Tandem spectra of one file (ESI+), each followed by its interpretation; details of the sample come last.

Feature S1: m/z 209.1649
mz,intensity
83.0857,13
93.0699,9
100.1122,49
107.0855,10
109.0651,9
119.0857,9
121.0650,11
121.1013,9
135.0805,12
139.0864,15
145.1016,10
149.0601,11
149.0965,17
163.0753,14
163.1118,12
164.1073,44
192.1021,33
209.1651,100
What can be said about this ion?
Ion formula C12H21N2O+; adduct and structure open. Retention time: 3.0 min.
Peak formulas, by exact mass: m/z 209.1651 precursor; m/z 164.1073 C10H14NO+ (C2H7N lost); m/z 163.1118 C11H15O+ (CH6N2 lost); m/z 149.0965 C10H13O+ (C2H8N2 lost); m/z 145.1016 C11H13+ (CH8N2O lost); m/z 139.0864 C7H11N2O+ (C5H10 lost); m/z 135.0805 C9H11O+ (C3H10N2 lost); m/z 121.1013 C9H13+ (C3H8N2O lost); m/z 121.0650 C8H9O+ (C4H12N2 lost); m/z 119.0857 C9H11+ (C3H10N2O lost); m/z 109.0651 C7H9O+; m/z 107.0855 C8H11+; m/z 100.1122 C6H14N+; m/z 93.0699 C7H9+; m/z 83.0857 C6H11+

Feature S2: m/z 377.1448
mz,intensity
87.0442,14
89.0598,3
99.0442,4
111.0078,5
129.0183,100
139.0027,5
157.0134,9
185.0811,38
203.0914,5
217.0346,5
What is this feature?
Ion formula C16H25O10+; adduct and structure open. Retention time: 7.0 min.
Peak formulas, by exact mass: m/z 217.0346 C8H9O7+; m/z 203.0914 C9H15O5+; m/z 185.0811 C9H13O4+; m/z 157.0134 C6H5O5+; m/z 129.0183 C5H5O4+; m/z 111.0078 C5H3O3+; m/z 87.0442 C4H7O2+

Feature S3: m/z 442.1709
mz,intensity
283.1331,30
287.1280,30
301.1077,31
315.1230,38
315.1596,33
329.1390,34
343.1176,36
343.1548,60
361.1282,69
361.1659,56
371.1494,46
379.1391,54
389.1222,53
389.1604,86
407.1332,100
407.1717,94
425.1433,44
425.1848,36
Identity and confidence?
Ion formula C20H28NO10+; adduct and structure open. Retention time: 5.0 min.
Peak formulas, by exact mass: m/z 407.1332 C20H23O9+ (H2O + NH3 lost); m/z 379.1391 C19H23O8+ (CH5NO2 lost); m/z 361.1282 C19H21O7+ (CH7NO3 lost); m/z 343.1176 C19H19O6+ (CH9NO4 lost); m/z 329.1390 C19H21O5+; m/z 315.1596 C19H23O4+; m/z 315.1230 C18H19O5+; m/z 301.1077 C17H17O5+; m/z 287.1280 C17H19O4+; m/z 283.1331 C18H19O3+

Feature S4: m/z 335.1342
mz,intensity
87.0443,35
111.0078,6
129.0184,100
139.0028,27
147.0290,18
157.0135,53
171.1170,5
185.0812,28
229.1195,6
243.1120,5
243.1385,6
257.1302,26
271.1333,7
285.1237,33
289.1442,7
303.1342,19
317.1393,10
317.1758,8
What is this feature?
C14H23O9+; most likely C14H22O9 as [M+H]+. No structure assigned. Retention time: 6.0 min.
Peak formulas, by exact mass: m/z 185.0812 C9H13O4+; m/z 171.1170 C13H15+; m/z 157.0135 C6H5O5+; m/z 147.0290 C5H7O5+; m/z 129.0184 C5H5O4+; m/z 111.0078 C5H3O3+; m/z 87.0443 C4H7O2+

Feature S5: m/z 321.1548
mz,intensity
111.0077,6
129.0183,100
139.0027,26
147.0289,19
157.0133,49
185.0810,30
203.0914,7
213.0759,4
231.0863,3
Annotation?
C14H25O8+; most likely C14H24O8 as [M+H]+. No structure assigned. Retention time: 5.9 min.
Peak formulas, by exact mass: m/z 203.0914 C9H15O5+; m/z 185.0810 C9H13O4+; m/z 157.0133 C6H5O5+; m/z 147.0289 C5H7O5+; m/z 129.0183 C5H5O4+; m/z 111.0077 C5H3O3+

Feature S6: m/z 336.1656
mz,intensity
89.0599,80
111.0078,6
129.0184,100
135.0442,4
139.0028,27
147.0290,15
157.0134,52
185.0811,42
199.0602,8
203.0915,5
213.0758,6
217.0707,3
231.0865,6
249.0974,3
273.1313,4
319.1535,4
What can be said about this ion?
C14H26NO8+; most likely C14H22O8 as [M+NH4]+. No structure assigned. Class: Carboxylic acids and derivatives. Retention time: 6.2 min.
Peak formulas, by exact mass: m/z 231.0865 C10H15O6+; m/z 203.0915 C9H15O5+; m/z 185.0811 C9H13O4+; m/z 157.0134 C6H5O5+; m/z 147.0290 C5H7O5+; m/z 129.0184 C5H5O4+; m/z 111.0078 C5H3O3+; m/z 89.0599 C4H9O2+

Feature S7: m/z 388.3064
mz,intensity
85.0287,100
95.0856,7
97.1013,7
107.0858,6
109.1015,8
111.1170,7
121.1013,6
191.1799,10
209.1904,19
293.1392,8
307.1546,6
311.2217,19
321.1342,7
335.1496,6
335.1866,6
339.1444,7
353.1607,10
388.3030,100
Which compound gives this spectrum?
Level 3: CAR 14:0;O | C21H41NO5 | [M+H]+. Retention time: 7.1 min.
Peak formulas, by exact mass: m/z 388.3030 precursor; m/z 311.2217 C18H31O4+ (C3H11NO lost); m/z 209.1904 C14H25O+; m/z 191.1799 C14H23+; m/z 121.1013 C9H13+; m/z 111.1170 C8H15+; m/z 109.1015 C8H13+; m/z 107.0858 C8H11+; m/z 97.1013 C7H13+; m/z 95.0856 C7H11+; m/z 85.0287 C4H5O2+

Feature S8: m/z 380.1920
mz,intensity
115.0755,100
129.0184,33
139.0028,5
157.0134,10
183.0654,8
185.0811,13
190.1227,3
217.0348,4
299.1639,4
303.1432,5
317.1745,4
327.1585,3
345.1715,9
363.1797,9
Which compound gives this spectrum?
C16H30NO9+; most likely C16H26O9 as [M+NH4]+. No structure assigned. Class: Carboxylic acids and derivatives. Retention time: 7.3 min.
Peak formulas, by exact mass: m/z 303.1432 C14H23O7+ (C2H7NO2 lost); m/z 185.0811 C9H13O4+; m/z 183.0654 C9H11O4+; m/z 157.0134 C6H5O5+; m/z 129.0184 C5H5O4+; m/z 115.0755 C6H11O2+

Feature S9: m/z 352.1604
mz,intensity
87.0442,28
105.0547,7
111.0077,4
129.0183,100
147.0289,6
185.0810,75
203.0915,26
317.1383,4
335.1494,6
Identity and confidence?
C14H26NO9+; most likely C14H22O9 as [M+NH4]+. No structure assigned. Retention time: 5.7 min.
Peak formulas, by exact mass: m/z 203.0915 C9H15O5+; m/z 185.0810 C9H13O4+; m/z 147.0289 C5H7O5+; m/z 129.0183 C5H5O4+; m/z 111.0077 C5H3O3+; m/z 105.0547 C4H9O3+; m/z 87.0442 C4H7O2+

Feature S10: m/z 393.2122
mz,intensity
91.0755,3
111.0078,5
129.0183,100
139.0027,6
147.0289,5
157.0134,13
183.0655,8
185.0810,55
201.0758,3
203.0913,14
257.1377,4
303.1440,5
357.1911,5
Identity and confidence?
C18H33O9+; most likely C18H32O9 as [M+H]+. No structure assigned. Retention time: 6.7 min.
Peak formulas, by exact mass: m/z 357.1911 C18H29O7+ (2 H2O lost); m/z 303.1440 C14H23O7+ (C4H10O2 lost); m/z 257.1377 C13H21O5+; m/z 203.0913 C9H15O5+; m/z 185.0810 C9H13O4+; m/z 183.0655 C9H11O4+; m/z 157.0134 C6H5O5+; m/z 147.0289 C5H7O5+; m/z 129.0183 C5H5O4+; m/z 111.0078 C5H3O3+

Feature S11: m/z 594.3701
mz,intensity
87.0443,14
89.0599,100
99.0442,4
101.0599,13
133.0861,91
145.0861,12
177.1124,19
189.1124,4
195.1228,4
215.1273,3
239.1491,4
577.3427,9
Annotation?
Level 3: related to the [M+NH4]+ ion of dodecaethylene glycol, OCCOCCOCCOCCOCCOCCOCCOCCOCCOCCOCCOCCO, with +CH2O (+30.0106 Da). That gives C25H52O14 ([M+NH4]+). The scaffold is a hypothesis. Retention time: 4.3 min.
Peak formulas, by exact mass: m/z 577.3427 C25H53O14+ (NH3 lost); m/z 177.1124 C8H17O4+; m/z 133.0861 C6H13O3+; m/z 89.0599 C4H9O2+; m/z 87.0443 C4H7O2+

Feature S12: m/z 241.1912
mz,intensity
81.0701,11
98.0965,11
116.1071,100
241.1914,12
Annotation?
Ion formula C13H25N2O2+; adduct and structure open. Class: Organooxygen compounds. Retention time: 5.6 min.
Peak formulas, by exact mass: m/z 241.1914 precursor; m/z 116.1071 C6H14NO+; m/z 98.0965 C6H12N+; m/z 81.0701 C6H9+

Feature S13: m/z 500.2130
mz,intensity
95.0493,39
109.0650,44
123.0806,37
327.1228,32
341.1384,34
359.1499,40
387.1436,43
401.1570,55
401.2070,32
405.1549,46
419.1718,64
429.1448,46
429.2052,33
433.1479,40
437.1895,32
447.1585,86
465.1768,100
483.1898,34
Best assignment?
Ion formula C23H34NO11+; adduct and structure open. Retention time: 5.5 min.
Peak formulas, by exact mass: m/z 465.1768 C23H29O10+ (H2O + NH3 lost); m/z 437.1895 C18H31NO11+•; m/z 419.1718 C22H27O8+ (CH7NO3 lost); m/z 405.1549 C21H25O8+ (C2H9NO3 lost); m/z 387.1436 C21H23O7+; m/z 359.1499 C20H23O6+; m/z 341.1384 C20H21O5+; m/z 123.0806 C8H11O+; m/z 109.0650 C7H9O+; m/z 95.0493 C6H7O+

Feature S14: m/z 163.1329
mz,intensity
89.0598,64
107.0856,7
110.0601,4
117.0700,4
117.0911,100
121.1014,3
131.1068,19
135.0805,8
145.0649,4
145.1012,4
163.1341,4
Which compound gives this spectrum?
C8H19O3+; most likely C8H18O3 as [M+H]+. No structure assigned. Retention time: 4.7 min.
Peak formulas, by exact mass: m/z 163.1341 precursor; m/z 131.1068 C7H15O2+ (CH4O lost); m/z 117.0911 C6H13O2+ (C2H6O lost); m/z 89.0598 C4H9O2+ (C4H10O lost)
Possible structures for C8H18O3 [M+H]+ (probability): Diethylene glycol diethyl ether, CCOCCOCCOCC, p=31%; 2,2-diethoxy-1-methoxypropane, CCOC(C)(COC)OCC, p=12%; 1,1,2-triethoxyethane, CCOCC(OCC)OCC, p=5%; 1,1-diethoxy-3-methoxypropane, CCOC(CCOC)OCC, p=3%; 1,1-diethoxy-2-methoxypropane, CCOC(OCC)C(C)OC, p=3%; other, p=46%

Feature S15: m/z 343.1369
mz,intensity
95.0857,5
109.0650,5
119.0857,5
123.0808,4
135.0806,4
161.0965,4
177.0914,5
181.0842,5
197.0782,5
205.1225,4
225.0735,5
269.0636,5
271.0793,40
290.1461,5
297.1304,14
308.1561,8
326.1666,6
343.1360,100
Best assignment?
C14H24NaO8+; most likely C14H24O8 as [M+Na]+. No structure assigned. Retention time: 6.1 min.
Peak formulas, by exact mass: m/z 343.1360 precursor; m/z 297.1304 C13H22NaO6+ (CH2O2 lost); m/z 271.0793 C10H16NaO7+ (C4H8O lost); m/z 269.0636 C10H14NaO7+ (C4H10O lost); m/z 225.0735 C9H14NaO5+; m/z 205.1225 C13H17O2+; m/z 197.0782 C8H14NaO4+; m/z 181.0842 C8H14NaO3+; m/z 177.0914 C11H13O2+; m/z 161.0965 C11H13O+; m/z 135.0806 C9H11O+; m/z 123.0808 C8H11O+; m/z 119.0857 C9H11+; m/z 109.0650 C7H9O+; m/z 95.0857 C7H11+

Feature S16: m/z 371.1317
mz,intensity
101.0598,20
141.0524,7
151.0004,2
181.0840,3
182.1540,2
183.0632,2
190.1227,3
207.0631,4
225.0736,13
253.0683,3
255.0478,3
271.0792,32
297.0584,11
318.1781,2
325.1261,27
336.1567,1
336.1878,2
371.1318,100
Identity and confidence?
C15H24NaO9+; most likely C15H24O9 as [M+Na]+. No structure assigned. Retention time: 7.2 min.
Peak formulas, by exact mass: m/z 371.1318 precursor; m/z 325.1261 C14H22NaO7+ (CH2O2 lost); m/z 297.0584 C11H14NaO8+ (C4H10O lost); m/z 271.0792 C10H16NaO7+; m/z 255.0478 C9H12NaO7+; m/z 253.0683 C10H14NaO6+; m/z 225.0736 C9H14NaO5+; m/z 207.0631 C9H12NaO4+; m/z 183.0632 C7H12NaO4+; m/z 181.0840 C8H14NaO3+; m/z 151.0004 C5H4NaO4+; m/z 141.0524 C5H10NaO3+; m/z 101.0598 C5H9O2+

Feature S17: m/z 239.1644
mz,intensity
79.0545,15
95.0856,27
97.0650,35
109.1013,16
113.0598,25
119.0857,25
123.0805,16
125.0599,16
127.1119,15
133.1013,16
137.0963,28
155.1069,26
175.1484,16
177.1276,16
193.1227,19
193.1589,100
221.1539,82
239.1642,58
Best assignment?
Level 3: related to the [M+H-H2O]+ ion of 5-(6-Methyl-6-hydroxyheptyl)furan-2(5H)-one, CC(C)(O)CCCCCC1C=CC(=O)O1, with +C2H4O (+44.0262 Da). Ion formula C14H23O3+. The formula is firmer than the structure. Retention time: 6.1 min.
Peak formulas, by exact mass: m/z 239.1642 precursor; m/z 221.1539 C14H21O2+ (H2O lost); m/z 193.1589 C13H21O+ (CH2O2 lost); m/z 193.1227 C12H17O2+ (C2H6O lost); m/z 177.1276 C12H17O+ (C2H6O2 lost); m/z 155.1069 C9H15O2+ (C5H8O lost); m/z 137.0963 C9H13O+; m/z 133.1013 C10H13+; m/z 127.1119 C8H15O+; m/z 125.0599 C7H9O2+; m/z 123.0805 C8H11O+; m/z 119.0857 C9H11+; m/z 113.0598 C6H9O2+; m/z 109.1013 C8H13+; m/z 97.0650 C6H9O+; m/z 95.0856 C7H11+; m/z 79.0545 C6H7+

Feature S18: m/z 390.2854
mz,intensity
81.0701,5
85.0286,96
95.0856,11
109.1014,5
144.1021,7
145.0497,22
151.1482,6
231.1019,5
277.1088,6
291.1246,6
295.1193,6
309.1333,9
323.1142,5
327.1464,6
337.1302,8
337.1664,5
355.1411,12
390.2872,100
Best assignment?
CAR 13:0;O2, C20H39NO6, [M+H]+; acylcarnitine by its class-specific fragments. Retention time: 5.3 min.
Peak formulas, by exact mass: m/z 390.2872 precursor; m/z 151.1482 C11H19+; m/z 145.0497 C6H9O4+; m/z 144.1021 C7H14NO2+; m/z 109.1014 C8H13+; m/z 95.0856 C7H11+; m/z 85.0286 C4H5O2+; m/z 81.0701 C6H9+

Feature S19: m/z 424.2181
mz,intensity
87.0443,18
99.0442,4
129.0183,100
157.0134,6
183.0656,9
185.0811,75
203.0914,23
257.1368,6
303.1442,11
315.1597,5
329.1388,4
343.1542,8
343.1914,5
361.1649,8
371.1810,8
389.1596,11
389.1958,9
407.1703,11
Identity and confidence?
C18H34NO10+; most likely C18H30O10 as [M+NH4]+. No structure assigned. Retention time: 6.7 min.
Peak formulas, by exact mass: m/z 303.1442 C14H23O7+; m/z 203.0914 C9H15O5+; m/z 185.0811 C9H13O4+; m/z 183.0656 C9H11O4+; m/z 157.0134 C6H5O5+; m/z 129.0183 C5H5O4+; m/z 99.0442 C5H7O2+; m/z 87.0443 C4H7O2+

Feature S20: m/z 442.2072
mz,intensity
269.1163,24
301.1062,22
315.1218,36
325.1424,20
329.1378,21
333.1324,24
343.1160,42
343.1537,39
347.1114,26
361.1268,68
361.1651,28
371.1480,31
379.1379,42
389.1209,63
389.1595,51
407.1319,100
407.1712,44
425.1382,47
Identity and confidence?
No annotation. Retention time: 4.6 min.

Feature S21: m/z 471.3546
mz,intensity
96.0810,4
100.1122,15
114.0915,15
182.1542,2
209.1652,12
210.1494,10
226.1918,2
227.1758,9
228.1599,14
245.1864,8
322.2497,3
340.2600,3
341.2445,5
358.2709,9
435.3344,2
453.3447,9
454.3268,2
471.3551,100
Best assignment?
C24H47N4O5+; most likely C24H46N4O5 as [M+H]+. No structure assigned. Retention time: 3.9 min.
Peak formulas, by exact mass: m/z 471.3551 precursor; m/z 454.3268 C24H44N3O5+ (NH3 lost); m/z 453.3447 C24H45N4O4+ (H2O lost); m/z 435.3344 C24H43N4O3+ (2 H2O lost); m/z 358.2709 C18H36N3O4+; m/z 341.2445 C18H33N2O4+; m/z 340.2600 C18H34N3O3+; m/z 322.2497 C18H32N3O2+; m/z 245.1864 C12H25N2O3+; m/z 228.1599 C12H22NO3+; m/z 227.1758 C12H23N2O2+; m/z 226.1918 C12H24N3O+; m/z 210.1494 C12H20NO2+; m/z 209.1652 C12H21N2O+; m/z 182.1542 C11H20NO+; m/z 114.0915 C6H12NO+; m/z 100.1122 C6H14N+; m/z 96.0810 C6H10N+

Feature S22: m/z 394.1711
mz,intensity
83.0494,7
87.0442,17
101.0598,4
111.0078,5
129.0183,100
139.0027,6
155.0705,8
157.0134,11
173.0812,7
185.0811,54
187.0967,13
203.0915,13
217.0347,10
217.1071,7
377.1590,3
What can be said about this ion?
C16H28NO10+; most likely C16H24O10 as [M+NH4]+. No structure assigned. Retention time: 7.0 min.
Peak formulas, by exact mass: m/z 217.1071 C10H17O5+; m/z 217.0347 C8H9O7+; m/z 203.0915 C9H15O5+; m/z 187.0967 C9H15O4+; m/z 185.0811 C9H13O4+; m/z 173.0812 C8H13O4+; m/z 157.0134 C6H5O5+; m/z 155.0705 C8H11O3+; m/z 129.0183 C5H5O4+; m/z 111.0078 C5H3O3+; m/z 101.0598 C5H9O2+; m/z 87.0442 C4H7O2+; m/z 83.0494 C5H7O+

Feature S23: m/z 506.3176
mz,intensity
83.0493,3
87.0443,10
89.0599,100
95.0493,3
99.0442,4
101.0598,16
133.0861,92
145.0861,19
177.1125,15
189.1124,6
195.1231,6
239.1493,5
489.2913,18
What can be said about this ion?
C21H48NO12+; most likely C21H44O12 as [M+NH4]+. No structure assigned. Retention time: 3.9 min.
Peak formulas, by exact mass: m/z 489.2913 C21H45O12+ (NH3 lost); m/z 239.1493 C10H23O6+; m/z 195.1231 C8H19O5+; m/z 189.1124 C9H17O4+; m/z 177.1125 C8H17O4+; m/z 145.0861 C7H13O3+; m/z 133.0861 C6H13O3+; m/z 101.0598 C5H9O2+; m/z 89.0599 C4H9O2+; m/z 87.0443 C4H7O2+
Possible structures for C21H44O12 [M+NH4]+ (probability): OCCOCCOCCOCCOCCOCC(O)COCCOCCOCCOCCO (in silico), p=6%; OCCOCCOCCOCCOCCOCCOCC(O)COCCOCCOCCO (in silico), p=6%; other, p=88%

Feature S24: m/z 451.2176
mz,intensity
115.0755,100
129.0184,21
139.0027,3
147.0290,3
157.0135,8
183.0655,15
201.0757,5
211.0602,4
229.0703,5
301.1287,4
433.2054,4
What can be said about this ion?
C20H35O11+; most likely C20H34O11 as [M+H]+. No structure assigned. Retention time: 5.5 min.
Peak formulas, by exact mass: m/z 229.0703 C10H13O6+; m/z 211.0602 C10H11O5+; m/z 201.0757 C9H13O5+; m/z 183.0655 C9H11O4+; m/z 157.0135 C6H5O5+; m/z 129.0184 C5H5O4+; m/z 115.0755 C6H11O2+

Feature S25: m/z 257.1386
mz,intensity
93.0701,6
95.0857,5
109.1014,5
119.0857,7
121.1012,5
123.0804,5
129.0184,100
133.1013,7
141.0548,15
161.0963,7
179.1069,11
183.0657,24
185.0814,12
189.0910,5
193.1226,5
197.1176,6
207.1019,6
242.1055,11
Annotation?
Ion formula C13H21O5+; adduct and structure open. Retention time: 6.0 min.
Peak formulas, by exact mass: m/z 207.1019 C12H15O3+ (CH6O2 lost); m/z 197.1176 C11H17O3+ (C2H4O2 lost); m/z 193.1226 C12H17O2+ (CH2O2 + H2O lost); m/z 189.0910 C12H13O2+ (CH8O3 lost); m/z 185.0814 C9H13O4+ (C4H8O lost); m/z 183.0657 C9H11O4+ (C4H10O lost); m/z 179.1069 C11H15O2+ (C2H6O3 lost); m/z 161.0963 C11H13O+ (C2H8O4 lost); m/z 141.0548 C7H9O3+; m/z 133.1013 C10H13+; m/z 129.0184 C5H5O4+; m/z 123.0804 C8H11O+; m/z 121.1012 C9H13+; m/z 119.0857 C9H11+; m/z 109.1014 C8H13+; m/z 95.0857 C7H11+; m/z 93.0701 C7H9+

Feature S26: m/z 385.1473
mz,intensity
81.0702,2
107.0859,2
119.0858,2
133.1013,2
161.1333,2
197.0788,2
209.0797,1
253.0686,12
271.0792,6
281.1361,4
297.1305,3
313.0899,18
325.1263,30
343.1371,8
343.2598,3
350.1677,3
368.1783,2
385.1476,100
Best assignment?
C16H26NaO9+; most likely C16H26O9 as [M+Na]+. No structure assigned. Retention time: 7.2 min.
Peak formulas, by exact mass: m/z 385.1476 precursor; m/z 343.1371 C14H24NaO8+ (C2H2O lost); m/z 325.1263 C14H22NaO7+ (C2H4O2 lost); m/z 313.0899 C12H18NaO8+ (C4H8O lost); m/z 297.1305 C13H22NaO6+ (C3H4O3 lost); m/z 281.1361 C13H22NaO5+; m/z 271.0792 C10H16NaO7+; m/z 253.0686 C10H14NaO6+; m/z 209.0797 C9H14NaO4+; m/z 197.0788 C8H14NaO4+; m/z 161.1333 C12H17+; m/z 133.1013 C10H13+; m/z 119.0858 C9H11+; m/z 107.0859 C8H11+; m/z 81.0702 C6H9+

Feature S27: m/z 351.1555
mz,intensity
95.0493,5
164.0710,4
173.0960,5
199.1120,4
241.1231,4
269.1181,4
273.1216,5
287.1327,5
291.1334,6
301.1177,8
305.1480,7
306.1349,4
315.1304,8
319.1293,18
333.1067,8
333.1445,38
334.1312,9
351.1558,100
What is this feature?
Ion formula probably C17H23N2O6+. Retention time: 3.3 min.
Peak formulas, by exact mass: m/z 351.1558 precursor; m/z 333.1445 C17H21N2O5+ (H2O lost); m/z 319.1293 C16H19N2O5+ (CH4O lost); m/z 306.1349 C16H20NO5+ (CH3NO lost); m/z 301.1177 C16H17N2O4+ (CH6O2 lost); m/z 291.1334 C15H19N2O4+ (C2H4O2 lost); m/z 273.1216 C12H19NO6+•; m/z 241.1231 C16H17O2+; m/z 199.1120 C14H15O+; m/z 173.0960 C12H13O+; m/z 164.0710 C9H10NO2+; m/z 95.0493 C6H7O+

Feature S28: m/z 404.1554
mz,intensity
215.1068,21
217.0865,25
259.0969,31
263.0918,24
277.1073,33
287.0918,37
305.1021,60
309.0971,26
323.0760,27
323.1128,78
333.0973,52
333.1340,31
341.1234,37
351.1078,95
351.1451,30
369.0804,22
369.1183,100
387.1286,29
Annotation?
No annotation. Retention time: 2.8 min.

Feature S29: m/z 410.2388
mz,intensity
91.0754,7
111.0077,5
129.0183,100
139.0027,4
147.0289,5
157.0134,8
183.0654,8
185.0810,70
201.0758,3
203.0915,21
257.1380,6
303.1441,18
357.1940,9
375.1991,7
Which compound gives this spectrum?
C18H36NO9+; most likely C18H32O9 as [M+NH4]+. No structure assigned. Class: Carboxylic acids and derivatives. Retention time: 6.6 min.
Peak formulas, by exact mass: m/z 203.0915 C9H15O5+; m/z 185.0810 C9H13O4+; m/z 183.0654 C9H11O4+; m/z 157.0134 C6H5O5+; m/z 147.0289 C5H7O5+; m/z 129.0183 C5H5O4+; m/z 111.0077 C5H3O3+; m/z 91.0754 C4H11O2+

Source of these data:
Source given for the study: environmental samples
MS platform: Q Exactive
Study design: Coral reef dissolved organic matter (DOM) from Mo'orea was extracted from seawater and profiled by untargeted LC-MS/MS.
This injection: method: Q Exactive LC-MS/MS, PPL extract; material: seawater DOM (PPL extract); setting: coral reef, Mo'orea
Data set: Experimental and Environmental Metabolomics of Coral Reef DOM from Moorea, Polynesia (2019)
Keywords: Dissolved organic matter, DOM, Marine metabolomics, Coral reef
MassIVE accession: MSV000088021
